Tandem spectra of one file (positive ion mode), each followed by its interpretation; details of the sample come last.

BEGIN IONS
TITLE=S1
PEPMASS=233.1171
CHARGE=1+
233.1171 17 C14H17O3+ (precursor)
215.1066 16 C14H15O2+ loss of H2O
187.1117 18 C13H15O+ loss of CH2O2
173.0961 100 C12H13O+ loss of C2H4O2
159.1169 11 C12H15+ loss of C2H2O3
145.1011 44 C11H13+ loss of C3H4O3
131.0854 12 C10H11+ loss of C4H6O3
117.0701 14 C9H9+ loss of C5H8O3
105.0702 25 C8H9+ loss of C6H8O3
91.0547 16 C7H7+ loss of C7H10O3
END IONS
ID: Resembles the [M+H]+ spectrum of Leucodin (CC1=C2C(=O)CC(C)=C2C2OC(=O)C(C)C2CC1, m/z 247.1329); the precursor differs by -CH2. Ion C14H17O3+, neutral C14H16O3. Reads as one CH2 fewer (demethylated form or lower homolog). The link is tentative. Energy setting: 27.5.

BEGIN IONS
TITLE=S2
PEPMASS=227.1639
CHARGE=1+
167.0705 56
133.1014 64 C10H13+ loss of C3H10O3
121.1012 75 C9H13+ loss of C4H10O3
107.0859 100 C8H11+ loss of C5H12O3
99.0445 82 C5H7O2+ loss of C8H16O
95.0861 57 C7H11+ loss of C6H12O3
95.0497 98 C6H7O+ loss of C7H16O2
93.0704 75 C7H9+ loss of C6H14O3
81.0705 55 C6H9+ loss of C7H14O3
71.0499 80 C4H7O+ loss of C9H16O2
END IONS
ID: Ion C13H23O3+, likely [M+H]+ of C13H22O3; structure open. Estimated probability 0.91. Energy setting: 27.5.

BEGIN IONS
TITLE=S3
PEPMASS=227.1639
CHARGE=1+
227.1628 34 C13H23O3+ (precursor)
209.1530 32 C13H21O2+ loss of H2O
153.0910 34 C9H13O2+ loss of C4H10O
133.1012 38 C10H13+ loss of C3H10O3
125.0962 73 C8H13O+ loss of C5H10O2
121.1015 32 C9H13+ loss of C4H10O3
107.0858 35 C8H11+ loss of C5H12O3
99.0809 35 C6H11O+ loss of C7H12O2
95.0497 100 C6H7O+ loss of C7H16O2
93.0704 35 C7H9+ loss of C6H14O3
END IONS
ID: Ion formula C13H23O3+; adduct and structure open. Estimated probability 1.00. Energy setting: 27.5.

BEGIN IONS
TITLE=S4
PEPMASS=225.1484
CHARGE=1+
207.1382 56 C13H19O2+ loss of H2O
163.1118 66 C11H15O+ loss of C2H6O2
123.0805 100 C8H11O+ loss of C5H10O2
107.0860 57 C8H11+ loss of C5H10O3
99.0445 85 C5H7O2+ loss of C8H14O
91.0547 70 C7H7+ loss of C6H14O3
85.0290 94 C4H5O2+ loss of C9H16O
83.0498 69 C5H7O+ loss of C8H14O2
81.0705 63 C6H9+ loss of C7H12O3
81.0341 60 C5H5O+ loss of C8H16O2
END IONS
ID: Ion C13H21O3+, likely [M+H]+ of C13H20O3; structure open. Estimated probability 0.72. Energy setting: 27.5.

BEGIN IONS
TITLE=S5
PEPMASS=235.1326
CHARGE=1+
217.1224 38 C14H17O2+ loss of H2O
199.1118 26 C14H15O+ loss of 2 H2O
175.1119 30 C12H15O+ loss of C2H4O2
121.0650 100 C8H9O+ loss of C6H10O2
109.0652 31 C7H9O+ loss of C7H10O2
105.0703 30 C8H9+ loss of C6H10O3
93.0704 39 C7H9+ loss of C7H10O3
91.0548 23 C7H7+ loss of C7H12O3
81.0706 49 C6H9+ loss of C8H10O3
79.0549 32 C6H7+ loss of C8H12O3
END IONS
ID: Ion formula C14H19O3+; adduct and structure open. Estimated probability 1.00. Energy setting: 27.5.

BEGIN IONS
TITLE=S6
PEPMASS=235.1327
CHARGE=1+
217.1224 45 C14H17O2+ loss of H2O
199.1118 31 C14H15O+ loss of 2 H2O
175.1119 40 C12H15O+ loss of C2H4O2
121.0650 100 C8H9O+ loss of C6H10O2
109.0652 38 C7H9O+ loss of C7H10O2
105.0703 43 C8H9+ loss of C6H10O3
93.0704 49 C7H9+ loss of C7H10O3
91.0548 30 C7H7+ loss of C7H12O3
81.0706 64 C6H9+ loss of C8H10O3
79.0549 40 C6H7+ loss of C8H12O3
END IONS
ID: Ion formula C14H19O3+; adduct and structure open. Estimated probability 1.00. Energy setting: 27.5.

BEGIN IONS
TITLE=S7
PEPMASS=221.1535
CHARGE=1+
221.1534 27 C14H21O2+ (precursor)
161.1325 37 C12H17+ loss of C2H4O2
149.0598 28 C9H9O2+ loss of C5H12
119.0858 46 C9H11+ loss of C5H10O2
107.0859 79 C8H11+ loss of C6H10O2
105.0703 40 C8H9+ loss of C6H12O2
93.0704 100 C7H9+ loss of C7H12O2
91.0547 52 C7H7+ loss of C7H14O2
81.0706 50 C6H9+ loss of C8H12O2
79.0549 75 C6H7+ loss of C8H14O2
END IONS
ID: Ion formula C14H21O2+; adduct and structure open. Estimated probability 1.00. Energy setting: 27.5.

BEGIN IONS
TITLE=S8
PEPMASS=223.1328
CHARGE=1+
223.1320 7 C13H19O3+ (precursor)
163.1118 12 C11H15O+ loss of C2H4O2
145.1013 5 C11H13+ loss of C2H6O3
95.0861 6 C7H11+ loss of C6H8O3
95.0497 100 C6H7O+ loss of C7H12O2
93.0705 5 C7H9+ loss of C6H10O3
91.0548 6 C7H7+ loss of C6H12O3
81.0706 11 C6H9+ loss of C7H10O3
79.0549 6 C6H7+ loss of C7H12O3
67.0550 9 C5H7+ loss of C8H12O3
END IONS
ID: Ion formula C13H19O3+; adduct and structure open. Estimated probability 0.99. Energy setting: 27.5.

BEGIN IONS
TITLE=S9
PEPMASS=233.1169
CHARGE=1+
233.1169 41 C14H17O3+ (precursor)
215.1066 41 C14H15O2+ loss of H2O
187.1119 79 C13H15O+ loss of CH2O2
173.0962 100 C12H13O+ loss of C2H4O2
159.1169 50 C12H15+ loss of C2H2O3
145.1012 95 C11H13+ loss of C3H4O3
131.0857 34 C10H11+ loss of C4H6O3
119.0493 29 C8H7O+ loss of C6H10O2
105.0703 53 C8H9+ loss of C6H8O3
91.0547 50 C7H7+ loss of C7H10O3
END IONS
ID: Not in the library, but it fragments like Leucodin (CC1=C2C(=O)CC(C)=C2C2OC(=O)C(C)C2CC1) offset by -14.0157 = -CH2. Likely C14H16O3, observed as [M+H]+. Suggests one CH2 fewer (demethylated form or lower homolog). The scaffold is a hypothesis. Energy setting: 27.5.

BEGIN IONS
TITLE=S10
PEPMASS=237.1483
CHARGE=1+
237.1471 5 C14H21O3+ (precursor)
177.1274 5 C12H17O+ loss of C2H4O2
95.0860 7 C7H11+ loss of C7H10O3
95.0496 100 C6H7O+ loss of C8H14O2
93.0703 7 C7H9+ loss of C7H12O3
91.0547 7 C7H7+ loss of C7H14O3
81.0706 7 C6H9+ loss of C8H12O3
79.0548 5 C6H7+ loss of C8H14O3
67.0550 8 C5H7+ loss of C9H14O3
55.0551 7 C4H7+ loss of C10H14O3
END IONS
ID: Ion formula C14H21O3+; adduct and structure open. Estimated probability 1.00. Energy setting: 27.5.

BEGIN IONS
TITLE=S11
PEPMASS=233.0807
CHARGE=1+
215.0701 40 C13H11O3+ loss of H2O
189.0911 59 C12H13O2+ loss of CO2
161.0598 100 C10H9O2+ loss of C3H4O2
160.0520 67 C10H8O2+•
143.0855 11 C11H11+ loss of C2H2O4
141.0698 14 C11H9+ loss of C2H4O4
119.0857 11 C9H11+ loss of C4H2O4
115.0545 21 C9H7+ loss of C4H6O4
105.0704 13 C8H9+ loss of C5H4O4
91.0548 15 C7H7+ loss of C6H6O4
END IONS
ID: Ion C13H13O4+, likely [M+H]+ of C13H12O4; structure open. Estimated probability 0.98. Energy setting: 27.5.

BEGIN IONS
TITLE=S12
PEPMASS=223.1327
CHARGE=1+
223.1323 23 C13H19O3+ (precursor)
205.1223 41 C13H17O2+ loss of H2O
163.0753 14 C10H11O2+ loss of C3H8O
149.0597 100 C9H9O2+ loss of C4H10O
119.0493 34 C8H7O+ loss of C5H12O2
95.0860 8 C7H11+ loss of C6H8O3
95.0496 17 C6H7O+ loss of C7H12O2
91.0547 42 C7H7+ loss of C6H12O3
81.0705 12 C6H9+ loss of C7H10O3
67.0551 9 C5H7+ loss of C8H12O3
END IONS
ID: Ion formula C13H19O3+; adduct and structure open. Estimated probability 0.99. Energy setting: 27.5.

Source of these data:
Organism listed for the study: Morus alba
MS platform: Q Exactive
Data set: Reference metabolome of Morus alba, several tissues, redundant spectra removed
